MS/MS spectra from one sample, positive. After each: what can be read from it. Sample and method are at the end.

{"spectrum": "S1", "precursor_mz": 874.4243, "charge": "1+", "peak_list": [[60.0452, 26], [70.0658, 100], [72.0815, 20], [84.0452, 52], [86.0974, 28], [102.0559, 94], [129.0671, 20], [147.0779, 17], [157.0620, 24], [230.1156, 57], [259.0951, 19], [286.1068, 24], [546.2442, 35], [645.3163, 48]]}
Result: Likely formula C36H59N9O16 ([M+H]+, ion C36H60N9O16+). Likely class: Carboxylic acids and derivatives. Estimated probability 0.92. Retention 224 s.
Annotated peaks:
- 60.0452 = C2H6NO+
- 70.0658 = C4H8N+
- 72.0815 = C4H10N+
- 84.0452 = C4H6NO+
- 86.0974 = C5H12N+
- 102.0559 = C4H8NO2+
- 129.0671 = C5H9N2O2+
- 147.0779 = C5H11N2O3+
- 157.0620 = C6H9N2O3+

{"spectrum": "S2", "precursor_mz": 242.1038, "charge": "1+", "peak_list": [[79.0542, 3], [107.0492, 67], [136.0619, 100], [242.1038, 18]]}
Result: Likely formula C12H11N5O ([M+H]+, ion C12H12N5O+). Likely class: Imidazopyrimidines. Estimated probability 1.00. Retention 193 s.
Annotated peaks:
- 107.0492 = C7H7O+
- 136.0619 = C5H6N5+
- 242.1038 = C12H12N5O+ precursor

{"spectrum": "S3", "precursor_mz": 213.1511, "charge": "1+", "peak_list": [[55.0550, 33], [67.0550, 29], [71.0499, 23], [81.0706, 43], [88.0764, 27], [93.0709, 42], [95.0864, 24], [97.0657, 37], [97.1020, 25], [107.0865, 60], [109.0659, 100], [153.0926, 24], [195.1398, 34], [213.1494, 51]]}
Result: The ion is C12H21O3+. May be an in-source fragment. Estimated probability 0.91. Retention 251 s.
Annotated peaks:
- 55.0550 = C4H7+
- 67.0550 = C5H7+
- 71.0499 = C4H7O+
- 81.0706 = C6H9+
- 93.0709 = C7H9+
- 95.0864 = C7H11+
- 97.0657 = C6H9O+
- 97.1020 = C7H13+
- 107.0865 = C8H11+
- 109.0659 = C7H9O+
- 153.0926 = C9H13O2+
- 195.1398 = C12H19O2+
- 213.1494 = C12H21O3+ precursor

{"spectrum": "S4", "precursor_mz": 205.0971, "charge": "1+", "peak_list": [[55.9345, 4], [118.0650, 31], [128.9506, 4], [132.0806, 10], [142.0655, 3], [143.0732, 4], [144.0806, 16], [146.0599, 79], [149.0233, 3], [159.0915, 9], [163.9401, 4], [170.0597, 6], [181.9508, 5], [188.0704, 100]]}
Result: Level 2: Tryptophan | C11H12N2O2 | [M+H]+ | NC(Cc1c[nH]c2ccccc12)C(=O)O Ambiguous: O=C(O)CNCc1c[nH]c2ccccc12 fits too. Belongs to Indoles and derivatives. Retention 176 s.
Annotated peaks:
- 118.0650 = C8H8N+
- 132.0806 = C9H10N+
- 142.0655 = C10H8N+
- 144.0806 = C10H10N+
- 146.0599 = C9H8NO+
- 159.0915 = C10H11N2+
- 170.0597 = C11H8NO+
- 188.0704 = C11H10NO2+

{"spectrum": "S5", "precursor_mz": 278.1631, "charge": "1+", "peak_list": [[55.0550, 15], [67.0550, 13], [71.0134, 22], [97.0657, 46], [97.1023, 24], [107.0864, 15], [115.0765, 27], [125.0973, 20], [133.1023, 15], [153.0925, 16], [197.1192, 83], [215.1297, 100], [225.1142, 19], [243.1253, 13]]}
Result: Likely formula C12H20O6 ([M+NH4]+, ion C12H24NO6+). Estimated probability 0.97. Retention 267 s.
Possible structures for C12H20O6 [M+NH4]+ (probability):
- O=C(O)CCCCCCCC(=O)CC(O)C(=O)O (in silico) (13%)
- 8-[(2S,4S)-2,4-dihydroxy-3-oxooxolan-2-yl]octanoic acid, O=C(O)CCCCCCCC1(O)OCC(O)C1=O (9%)
- something else (78%)
Annotated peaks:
- 55.0550 = C4H7+
- 67.0550 = C5H7+
- 71.0134 = C3H3O2+
- 97.0657 = C6H9O+
- 97.1023 = C7H13+
- 107.0864 = C8H11+
- 115.0765 = C6H11O2+
- 125.0973 = C8H13O+
- 133.1023 = C10H13+
- 153.0925 = C9H13O2+
- 197.1192 = C11H17O3+
- 215.1297 = C11H19O4+
- 225.1142 = C12H17O4+
- 243.1253 = C12H19O5+

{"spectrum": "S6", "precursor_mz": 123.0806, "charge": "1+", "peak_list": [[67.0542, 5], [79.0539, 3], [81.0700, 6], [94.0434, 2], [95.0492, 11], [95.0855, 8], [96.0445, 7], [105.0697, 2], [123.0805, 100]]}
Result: Likely formula C8H10O ([M+H]+, ion C8H11O+). Estimated probability 0.94. Retention 190 s.
Possible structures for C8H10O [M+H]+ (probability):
- 4-Ethylphenol, CCc1ccc(O)cc1 (33%)
- 2-Ethylphenol, CCc1ccccc1O (5%)
- 3-Ethylphenol, CCc1cccc(O)c1 (5%)
- something else (57%)
Annotated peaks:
- 67.0542 = C5H7+
- 79.0539 = C6H7+
- 81.0700 = C6H9+
- 95.0492 = C6H7O+
- 95.0855 = C7H11+
- 105.0697 = C8H9+
- 123.0805 = C8H11O+ precursor

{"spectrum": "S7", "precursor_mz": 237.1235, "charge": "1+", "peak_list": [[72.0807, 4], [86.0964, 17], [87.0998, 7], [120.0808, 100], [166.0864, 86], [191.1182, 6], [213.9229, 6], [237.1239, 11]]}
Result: Likely formula C12H16N2O3 ([M+H]+, ion C12H17N2O3+). Likely class: Carboxylic acids and derivatives. Estimated probability 0.99. Retention 190 s.
Possible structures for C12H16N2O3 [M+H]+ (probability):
- Ala-phe, CC(N)C(=O)NC(Cc1ccccc1)C(=O)O (30%)
- something else (70%)
Annotated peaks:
- 72.0807 = C4H10N+
- 86.0964 = C5H12N+
- 120.0808 = C8H10N+
- 166.0864 = C9H12NO2+
- 191.1182 = C11H15N2O+
- 237.1239 = C12H17N2O3+ precursor

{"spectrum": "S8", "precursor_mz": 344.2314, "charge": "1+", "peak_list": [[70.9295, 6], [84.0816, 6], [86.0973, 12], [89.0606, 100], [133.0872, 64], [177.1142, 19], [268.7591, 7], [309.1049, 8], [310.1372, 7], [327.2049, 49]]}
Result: C14H30O8, seen as [M+NH4]+; assigned to heptaethylene glycol, OCCOCCOCCOCCOCCOCCOCCO. Likely class: Organooxygen compounds. Estimated probability 0.93. Retention 228 s.
Possible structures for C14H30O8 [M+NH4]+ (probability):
- heptaethylene glycol, OCCOCCOCCOCCOCCOCCOCCO (93%)
- something else (7%)
Annotated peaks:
- 89.0606 = C4H9O2+ (piece *CCOCCO)
- 133.0872 = C6H13O3+ (piece *CCOCCOCCO)
- 177.1142 = C8H17O4+ (piece *CCOCCOCCOCCO)
- 327.2049 = C14H31O8+

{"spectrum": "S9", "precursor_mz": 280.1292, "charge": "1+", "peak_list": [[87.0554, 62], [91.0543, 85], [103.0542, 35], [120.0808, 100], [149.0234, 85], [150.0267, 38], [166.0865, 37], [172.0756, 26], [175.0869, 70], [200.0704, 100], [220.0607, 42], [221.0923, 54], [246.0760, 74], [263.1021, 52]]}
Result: [M+H]+ of C13H17N3O4. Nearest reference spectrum asparaginyl-phenylalanine, NC(=O)CC(N)C(=O)NC(Cc1ccccc1)C(=O)O; the fit is partial, so an isomer is as likely. Retention 187 s.
Annotated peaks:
- 87.0554 = C3H7N2O+
- 91.0543 = C7H7+
- 103.0542 = C8H7+
- 120.0808 = C8H10N+
- 149.0234 = C8H5O3+
- 166.0865 = C9H12NO2+
- 172.0756 = C11H10NO+
- 175.0869 = C10H11N2O+
- 200.0704 = C12H10NO2+
- 221.0923 = C11H13N2O3+
- 263.1021 = C13H15N2O4+

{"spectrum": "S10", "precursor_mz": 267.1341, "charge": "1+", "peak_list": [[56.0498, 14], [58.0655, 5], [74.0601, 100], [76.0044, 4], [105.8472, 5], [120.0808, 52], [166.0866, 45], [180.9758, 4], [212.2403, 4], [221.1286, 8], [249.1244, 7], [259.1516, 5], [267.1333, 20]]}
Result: H-Thr-Phe-OH, C13H18N2O4, [M+H]+, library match (level 2). SMILES CC(O)C(N)C(=O)NC(Cc1ccccc1)C(=O)O. (Organic acids and derivatives > Carboxylic acids and derivatives). Retention 195 s.
Annotated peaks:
- 56.0498 = C3H6N+
- 58.0655 = C3H8N+
- 74.0601 = C3H8NO+
- 120.0808 = C8H10N+ phenylalanine immonium
- 166.0866 = C9H12NO2+ (piece *NC(Cc1ccccc1)C(=O)O)
- 221.1286 = C12H17N2O2+
- 249.1244 = C13H17N2O3+
- 267.1333 = C13H19N2O4+ precursor

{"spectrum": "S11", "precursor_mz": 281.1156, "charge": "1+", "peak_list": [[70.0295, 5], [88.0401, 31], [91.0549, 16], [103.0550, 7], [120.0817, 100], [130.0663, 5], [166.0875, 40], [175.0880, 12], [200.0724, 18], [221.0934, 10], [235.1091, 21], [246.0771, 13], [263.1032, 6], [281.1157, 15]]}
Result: Putatively Asp-Phe (C13H16N2O5, [M+H]+): NC(CC(=O)O)C(O)=NC(Cc1ccccc1)C(=O)O. Class: Organic acids and derivatives / Carboxylic acids and derivatives. Retention 198 s.
Annotated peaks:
- 70.0295 = C3H4NO+
- 88.0401 = C3H6NO2+
- 91.0549 = C7H7+ benzyl/tropylium
- 103.0550 = C8H7+
- 120.0817 = C8H10N+ phenylalanine immonium
- 130.0663 = C9H8N+
- 166.0875 = C9H12NO2+
- 175.0880 = C10H11N2O+
- 200.0724 = C12H10NO2+
- 221.0934 = C11H13N2O3+ (piece *C(N)C(O)=NC(Cc1ccccc1)C(=O)O)
- 235.1091 = C12H15N2O3+
- 246.0771 = C13H12NO4+
- 263.1032 = C13H15N2O4+
- 281.1157 = C13H17N2O5+ precursor

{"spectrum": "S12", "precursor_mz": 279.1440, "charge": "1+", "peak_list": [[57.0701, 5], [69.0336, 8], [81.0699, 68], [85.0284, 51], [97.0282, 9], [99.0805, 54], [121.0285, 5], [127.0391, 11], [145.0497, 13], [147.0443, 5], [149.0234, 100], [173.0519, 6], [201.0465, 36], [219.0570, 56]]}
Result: Likely formula C12H22O7 ([M+H]+, ion C12H23O7+). Likely class: Organooxygen compounds. Estimated probability 0.99. Retention 195 s.
Possible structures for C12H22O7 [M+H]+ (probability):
- OCC1OC(OC2CCC(O)CC2)C(O)C(O)C1O (14%)
- OCC1OC(OC2CCCCC2O)C(O)C(O)C1O (in silico) (9%)
- something else (77%)
Annotated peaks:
- 57.0701 = C4H9+
- 69.0336 = C4H5O+
- 81.0699 = C6H9+
- 85.0284 = C4H5O2+
- 97.0282 = C5H5O2+
- 99.0805 = C6H11O+
- 121.0285 = C7H5O2+
- 127.0391 = C6H7O3+
- 145.0497 = C6H9O4+
- 147.0443 = C9H7O2+
- 149.0234 = C8H5O3+

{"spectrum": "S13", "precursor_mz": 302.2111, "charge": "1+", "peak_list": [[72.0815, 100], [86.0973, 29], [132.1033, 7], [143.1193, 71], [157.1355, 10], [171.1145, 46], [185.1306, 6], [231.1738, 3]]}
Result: Likely formula C14H27N3O4 ([M+H]+, ion C14H28N3O4+). Estimated probability 0.99. Retention 229 s.
Possible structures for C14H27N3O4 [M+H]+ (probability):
- Ala-Val-Ile, CCC(C)C(NC(=O)C(NC(=O)C(C)N)C(C)C)C(=O)O (18%)
- Ala-Val-Leu, CC(C)CC(NC(=O)C(NC(=O)C(C)N)C(C)C)C(=O)O (12%)
- something else (70%)
Annotated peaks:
- 72.0815 = C4H10N+
- 86.0973 = C5H12N+
- 132.1033 = C6H14NO2+
- 143.1193 = C7H15N2O+
- 157.1355 = C8H17N2O+
- 171.1145 = C8H15N2O2+
- 185.1306 = C9H17N2O2+

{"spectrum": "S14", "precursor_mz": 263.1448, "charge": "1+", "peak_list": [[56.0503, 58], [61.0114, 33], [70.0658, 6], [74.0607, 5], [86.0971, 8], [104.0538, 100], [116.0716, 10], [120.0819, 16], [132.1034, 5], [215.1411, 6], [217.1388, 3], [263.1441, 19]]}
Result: Likely formula C11H22N2O3S ([M+H]+, ion C11H23N2O3S+). Likely class: Carboxylic acids and derivatives. Estimated probability 0.99. Retention 221 s.
Possible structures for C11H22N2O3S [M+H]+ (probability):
- methionylisoleucine, CCC(C)C(NC(=O)C(N)CCSC)C(=O)O (30%)
- Met-Leu, CSCCC(N)C(=O)NC(CC(C)C)C(=O)O (17%)
- something else (53%)
Annotated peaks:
- 56.0503 = C3H6N+
- 61.0114 = C2H5S+
- 70.0658 = C4H8N+
- 74.0607 = C3H8NO+
- 86.0971 = C5H12N+
- 104.0538 = C4H10NS+
- 116.0716 = C5H10NO2+
- 120.0819 = C8H10N+
- 132.1034 = C6H14NO2+
- 215.1411 = C10H19N2O3+
- 263.1441 = C11H23N2O3S+ precursor

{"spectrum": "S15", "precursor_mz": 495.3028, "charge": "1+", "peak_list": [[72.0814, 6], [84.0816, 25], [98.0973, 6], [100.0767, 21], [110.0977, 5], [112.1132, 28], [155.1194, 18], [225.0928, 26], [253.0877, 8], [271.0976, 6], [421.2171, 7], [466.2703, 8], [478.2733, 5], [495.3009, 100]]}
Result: Likely formula C28H38N4O4 ([M+H]+, ion C28H39N4O4+). Likely class: Macrolactams. Estimated probability 0.95. Retention 231 s.
Possible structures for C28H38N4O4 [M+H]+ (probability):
- O=C1CC2NCCCNCCCCN(CCCN1)C(=O)CCc1ccc(O)c(c1)Oc1ccc2cc1 (in silico) (17%)
- O=C1CC2NCCCNCCCCN(CCCN1)C(=O)C(Cc1ccc(O)cc1)c1cc2ccc1O (in silico) (3%)
- something else (80%)
Annotated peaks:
- 72.0814 = C4H10N+
- 84.0816 = C5H10N+
- 98.0973 = C6H12N+
- 100.0767 = C5H10NO+
- 110.0977 = C7H12N+
- 112.1132 = C7H14N+
- 155.1194 = C8H15N2O+
- 225.0928 = C15H13O2+
- 253.0877 = C16H13O3+
- 421.2171 = C25H29N2O4+
- 466.2703 = C27H36N3O4+
- 478.2733 = C28H36N3O4+
- 495.3009 = C28H39N4O4+ precursor

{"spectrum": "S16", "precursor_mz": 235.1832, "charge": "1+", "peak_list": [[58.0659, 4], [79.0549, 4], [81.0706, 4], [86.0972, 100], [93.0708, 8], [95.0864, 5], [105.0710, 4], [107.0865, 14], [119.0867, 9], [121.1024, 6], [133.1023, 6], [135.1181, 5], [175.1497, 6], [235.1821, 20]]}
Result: Likely formula C14H22N2O ([M+H]+, ion C14H23N2O+). Estimated probability 0.97. Retention 246 s.
Annotated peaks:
- 81.0706 = C6H9+
- 86.0972 = C5H12N+
- 93.0708 = C7H9+
- 95.0864 = C7H11+
- 105.0710 = C8H9+
- 107.0865 = C8H11+
- 119.0867 = C9H11+
- 121.1024 = C9H13+
- 133.1023 = C10H13+
- 135.1181 = C10H15+
- 175.1497 = C13H19+
- 235.1821 = C14H23N2O+ precursor

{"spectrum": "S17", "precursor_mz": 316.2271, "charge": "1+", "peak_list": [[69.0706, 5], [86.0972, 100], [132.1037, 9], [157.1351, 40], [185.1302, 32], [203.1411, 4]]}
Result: Likely formula C15H29N3O4 ([M+H]+, ion C15H30N3O4+). Estimated probability 0.96. Retention 247 s.
Annotated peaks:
- 69.0706 = C5H9+
- 86.0972 = C5H12N+
- 132.1037 = C6H14NO2+
- 157.1351 = C8H17N2O+
- 185.1302 = C9H17N2O2+

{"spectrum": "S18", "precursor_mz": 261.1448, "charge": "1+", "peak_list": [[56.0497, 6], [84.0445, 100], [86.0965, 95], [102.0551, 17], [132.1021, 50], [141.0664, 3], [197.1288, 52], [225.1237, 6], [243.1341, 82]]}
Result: Likely formula C11H20N2O5 ([M+H]+, ion C11H21N2O5+). Likely class: Carboxylic acids and derivatives. Estimated probability 0.98. Retention 174 s.
Possible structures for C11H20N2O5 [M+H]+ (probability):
- glutamylisoleucine, CCC(C)C(NC(=O)C(N)CCC(=O)O)C(=O)O (43%)
- Glu-Leu, CC(C)CC(NC(=O)C(N)CCC(=O)O)C(=O)O (3%)
- gamma-Glu-Ile, CCC(C)C(NC(=O)CCC(N)C(=O)O)C(=O)O (3%)
- something else (51%)
Annotated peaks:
- 56.0497 = C3H6N+
- 84.0445 = C4H6NO+
- 86.0965 = C5H12N+
- 102.0551 = C4H8NO2+
- 132.1021 = C6H14NO2+
- 197.1288 = C10H17N2O2+
- 225.1237 = C11H17N2O3+
- 243.1341 = C11H19N2O4+

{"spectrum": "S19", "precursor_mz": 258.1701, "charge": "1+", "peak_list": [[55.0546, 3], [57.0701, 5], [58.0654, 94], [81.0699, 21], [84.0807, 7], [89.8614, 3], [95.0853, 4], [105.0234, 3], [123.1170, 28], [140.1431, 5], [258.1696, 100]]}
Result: Likely formula C13H23NO4 ([M+H]+, ion C13H24NO4+). Estimated probability 0.99. Retention 193 s.
Possible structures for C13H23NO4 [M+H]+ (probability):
- 4-oxo-4-(2,2,6,6-tetramethylpiperidin-4-yl)oxybutanoic acid, CC1(C)CC(OC(=O)CCC(=O)O)CC(C)(C)N1 (39%)
- COC(=O)CC(=O)OC1CC(C)(C)NC(C)(C)C1 (7%)
- something else (54%)
Annotated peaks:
- 57.0701 = C4H9+
- 58.0654 = C3H8N+
- 81.0699 = C6H9+
- 84.0807 = C5H10N+
- 123.1170 = C9H15+
- 140.1431 = C9H18N+
- 258.1696 = C13H24NO4+ precursor

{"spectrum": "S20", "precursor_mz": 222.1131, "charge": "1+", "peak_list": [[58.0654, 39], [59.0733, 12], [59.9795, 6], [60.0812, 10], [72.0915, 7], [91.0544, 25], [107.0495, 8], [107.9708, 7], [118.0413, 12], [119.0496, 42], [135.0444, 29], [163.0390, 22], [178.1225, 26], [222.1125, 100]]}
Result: The ion is C12H16NO3+. Estimated probability 1.00. Retention 171 s.
Annotated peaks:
- 58.0654 = C3H8N+
- 60.0812 = C3H10N+
- 91.0544 = C7H7+
- 107.0495 = C7H7O+
- 119.0496 = C8H7O+
- 135.0444 = C8H7O2+
- 163.0390 = C9H7O3+
- 178.1225 = C11H16NO+
- 222.1125 = C12H16NO3+ precursor

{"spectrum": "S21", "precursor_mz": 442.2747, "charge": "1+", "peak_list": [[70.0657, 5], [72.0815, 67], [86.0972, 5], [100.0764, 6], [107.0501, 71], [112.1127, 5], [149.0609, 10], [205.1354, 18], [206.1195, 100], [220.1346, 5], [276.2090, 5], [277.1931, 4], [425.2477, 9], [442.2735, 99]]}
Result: Likely formula C25H35N3O4 ([M+H]+, ion C25H36N3O4+). Likely class: Phenols. Estimated probability 0.98. Retention 239 s.
Possible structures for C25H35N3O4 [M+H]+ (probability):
- NCCCCN(CCCNC(=O)CCc1ccc(O)cc1)C(=O)CCc1ccc(O)cc1 (in silico) (17%)
- O=C(CCc1ccc(O)cc1)NCCCCNCCCNC(=O)CCc1ccc(O)cc1 (in silico) (3%)
- something else (80%)
Annotated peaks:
- 70.0657 = C4H8N+
- 72.0815 = C4H10N+
- 86.0972 = C5H12N+
- 100.0764 = C5H10NO+
- 107.0501 = C7H7O+
- 112.1127 = C7H14N+
- 149.0609 = C9H9O2+
- 205.1354 = C12H17N2O+
- 206.1195 = C12H16NO2+
- 220.1346 = C13H18NO2+
- 276.2090 = C16H26N3O+
- 425.2477 = C25H33N2O4+
- 442.2735 = C25H36N3O4+ precursor

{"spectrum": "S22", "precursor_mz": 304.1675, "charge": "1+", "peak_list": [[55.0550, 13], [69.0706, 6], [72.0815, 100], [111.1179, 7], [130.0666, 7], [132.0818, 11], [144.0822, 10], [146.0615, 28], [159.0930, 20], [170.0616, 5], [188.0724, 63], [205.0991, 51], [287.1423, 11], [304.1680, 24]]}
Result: Formula C16H21N3O3, ion [M+H]+. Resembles Val-trp (CC(C)C(N)C(=O)NC(Cc1c[nH]c2ccccc12)C(=O)O) but not peak for peak; possibly an isomer. Belongs to Organic acids and derivatives > Carboxylic acids and derivatives. Retention 230 s.
Annotated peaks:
- 55.0550 = C4H7+
- 69.0706 = C5H9+
- 72.0815 = C4H10N+
- 130.0666 = C9H8N+
- 132.0818 = C9H10N+
- 144.0822 = C10H10N+
- 146.0615 = C9H8NO+
- 159.0930 = C10H11N2+
- 170.0616 = C11H8NO+
- 188.0724 = C11H10NO2+
- 205.0991 = C11H13N2O2+
- 287.1423 = C16H19N2O3+
- 304.1680 = C16H22N3O3+ precursor

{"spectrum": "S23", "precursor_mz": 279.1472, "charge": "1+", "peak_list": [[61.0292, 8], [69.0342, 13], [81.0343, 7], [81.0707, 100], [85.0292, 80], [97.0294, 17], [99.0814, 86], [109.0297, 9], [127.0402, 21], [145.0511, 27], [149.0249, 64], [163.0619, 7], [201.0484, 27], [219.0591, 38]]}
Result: Likely formula C12H22O7 ([M+H]+, ion C12H23O7+). Estimated probability 0.99. Retention 199 s.
Possible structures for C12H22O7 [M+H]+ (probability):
- OCC1OC(OC2CCC(O)CC2)C(O)C(O)C1O (14%)
- OCC1OC(OC2CCCCC2O)C(O)C(O)C1O (in silico) (9%)
- something else (77%)
Annotated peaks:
- 61.0292 = C2H5O2+
- 69.0342 = C4H5O+
- 81.0343 = C5H5O+
- 81.0707 = C6H9+
- 85.0292 = C4H5O2+
- 97.0294 = C5H5O2+
- 99.0814 = C6H11O+
- 109.0297 = C6H5O2+
- 127.0402 = C6H7O3+
- 145.0511 = C6H9O4+
- 149.0249 = C8H5O3+
- 163.0619 = C6H11O5+

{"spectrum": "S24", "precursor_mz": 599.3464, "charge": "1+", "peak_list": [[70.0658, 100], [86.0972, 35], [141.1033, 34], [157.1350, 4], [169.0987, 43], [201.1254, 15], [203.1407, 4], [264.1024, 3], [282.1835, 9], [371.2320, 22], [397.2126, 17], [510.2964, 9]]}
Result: Likely formula C27H46N6O9 ([M+H]+, ion C27H47N6O9+). Likely class: Polypeptides. Estimated probability 0.99. Retention 257 s.
Annotated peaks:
- 70.0658 = C4H8N+
- 86.0972 = C5H12N+
- 141.1033 = C7H13N2O+
- 169.0987 = C8H13N2O2+
- 201.1254 = C9H17N2O3+
- 203.1407 = C9H19N2O3+
- 397.2126 = C18H29N4O6+
- 510.2964 = C24H40N5O7+

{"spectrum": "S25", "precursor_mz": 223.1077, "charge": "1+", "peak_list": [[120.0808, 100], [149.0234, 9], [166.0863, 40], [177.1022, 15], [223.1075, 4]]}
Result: Putatively Glycyl-L-phenylalanine (C11H14N2O3, [M+H]+): NCC(=O)NC(Cc1ccccc1)C(=O)O. Retention 190 s.
Annotated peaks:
- 120.0808 = C8H10N+ phenylalanine immonium
- 166.0863 = C9H12NO2+ (piece *NC(Cc1ccccc1)C(=O)O)
- 177.1022 = C10H13N2O+
- 223.1075 = C11H15N2O3+ precursor

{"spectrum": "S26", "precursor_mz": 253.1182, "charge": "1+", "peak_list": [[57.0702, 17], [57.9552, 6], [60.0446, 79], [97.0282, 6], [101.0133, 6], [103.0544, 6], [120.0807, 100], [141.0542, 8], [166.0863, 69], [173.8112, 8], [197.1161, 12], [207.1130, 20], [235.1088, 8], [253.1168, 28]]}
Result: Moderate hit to Ser-phe, NC(CO)C(=O)NC(Cc1ccccc1)C(=O)O; C12H16N2O4 as [M+H]+. The formula is firmer than the structure. Retention 179 s.
Annotated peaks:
- 57.0702 = C4H9+
- 60.0446 = C2H6NO+
- 120.0807 = C8H10N+
- 166.0863 = C9H12NO2+
- 207.1130 = C11H15N2O2+
- 235.1088 = C12H15N2O3+
- 253.1168 = C12H17N2O4+ precursor

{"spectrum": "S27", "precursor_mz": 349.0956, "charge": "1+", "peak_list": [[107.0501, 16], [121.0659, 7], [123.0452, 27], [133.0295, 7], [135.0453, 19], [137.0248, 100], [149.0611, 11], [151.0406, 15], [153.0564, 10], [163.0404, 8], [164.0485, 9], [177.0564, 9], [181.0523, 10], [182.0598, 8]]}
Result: Likely formula C17H16O8 ([M+H]+, ion C17H17O8+). Estimated probability 0.96. Retention 242 s.
Possible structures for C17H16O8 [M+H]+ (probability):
- COc1cc(C(=O)O)ccc1OC(CO)C(=O)c1ccc(O)c(O)c1 (in silico) (10%)
- crassifogenin C, O=C(c1ccc(O)c(O)c1)C(O)CC1(c2ccc(O)c(O)c2)OC1O (5%)
- something else (85%)
Annotated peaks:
- 107.0501 = C7H7O+
- 121.0659 = C8H9O+
- 123.0452 = C7H7O2+
- 133.0295 = C8H5O2+
- 135.0453 = C8H7O2+
- 137.0248 = C7H5O3+
- 149.0611 = C9H9O2+
- 151.0406 = C8H7O3+
- 153.0564 = C8H9O3+
- 163.0404 = C9H7O3+
- 177.0564 = C10H9O3+

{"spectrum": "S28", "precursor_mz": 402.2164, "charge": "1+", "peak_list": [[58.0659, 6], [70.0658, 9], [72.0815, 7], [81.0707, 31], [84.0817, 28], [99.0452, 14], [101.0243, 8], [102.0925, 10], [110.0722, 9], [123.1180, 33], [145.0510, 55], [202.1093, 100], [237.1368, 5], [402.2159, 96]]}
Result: Likely formula C19H31NO8 ([M+H]+, ion C19H32NO8+). Estimated probability 0.93. Retention 213 s.
Possible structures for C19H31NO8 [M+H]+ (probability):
- CC1(C)CC(OC(=O)CCC(=O)O)CC(C)(C)N1CCOC(=O)CCC(=O)O (in silico) (21%)
- something else (79%)
Annotated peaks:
- 58.0659 = C3H8N+
- 70.0658 = C4H8N+
- 72.0815 = C4H10N+
- 81.0707 = C6H9+
- 84.0817 = C5H10N+
- 99.0452 = C5H7O2+
- 101.0243 = C4H5O3+
- 102.0925 = C5H12NO+
- 123.1180 = C9H15+
- 145.0510 = C6H9O4+
- 202.1093 = C9H16NO4+
- 402.2159 = C19H32NO8+ precursor

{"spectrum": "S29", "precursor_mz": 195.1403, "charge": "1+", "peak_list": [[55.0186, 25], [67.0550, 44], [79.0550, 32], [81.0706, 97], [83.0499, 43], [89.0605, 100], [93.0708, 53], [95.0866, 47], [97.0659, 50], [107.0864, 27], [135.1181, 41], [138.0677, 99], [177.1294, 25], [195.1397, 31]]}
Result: The ion is C12H19O2+. May be an in-source fragment. Estimated probability 1.00. Retention 253 s.
Annotated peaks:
- 55.0186 = C3H3O+
- 67.0550 = C5H7+
- 79.0550 = C6H7+
- 81.0706 = C6H9+
- 83.0499 = C5H7O+
- 93.0708 = C7H9+
- 95.0866 = C7H11+
- 97.0659 = C6H9O+
- 107.0864 = C8H11+
- 135.1181 = C10H15+
- 177.1294 = C12H17O+
- 195.1397 = C12H19O2+ precursor

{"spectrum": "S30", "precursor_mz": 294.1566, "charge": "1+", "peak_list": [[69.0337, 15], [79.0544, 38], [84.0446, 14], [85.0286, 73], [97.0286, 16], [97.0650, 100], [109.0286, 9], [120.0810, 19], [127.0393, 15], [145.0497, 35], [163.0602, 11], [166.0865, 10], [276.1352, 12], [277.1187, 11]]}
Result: Likely formula C12H20O7 ([M+NH4]+, ion C12H24NO7+). Likely class: Organooxygen compounds. Estimated probability 0.98. Retention 183 s.
Possible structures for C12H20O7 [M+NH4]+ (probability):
- O=C1CCC(OC2OC(CO)C(O)C(O)C2O)CC1 (7%)
- OCC1OC(OC2CC=CCC2O)C(O)C(O)C1O (in silico) (6%)
- something else (87%)
Annotated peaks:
- 69.0337 = C4H5O+
- 79.0544 = C6H7+
- 85.0286 = C4H5O2+
- 97.0286 = C5H5O2+
- 97.0650 = C6H9O+
- 109.0286 = C6H5O2+
- 127.0393 = C6H7O3+
- 145.0497 = C6H9O4+
- 163.0602 = C6H11O5+
- 166.0865 = C9H12NO2+

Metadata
Organism: Mus musculus
MS platform: Q Exactive
Study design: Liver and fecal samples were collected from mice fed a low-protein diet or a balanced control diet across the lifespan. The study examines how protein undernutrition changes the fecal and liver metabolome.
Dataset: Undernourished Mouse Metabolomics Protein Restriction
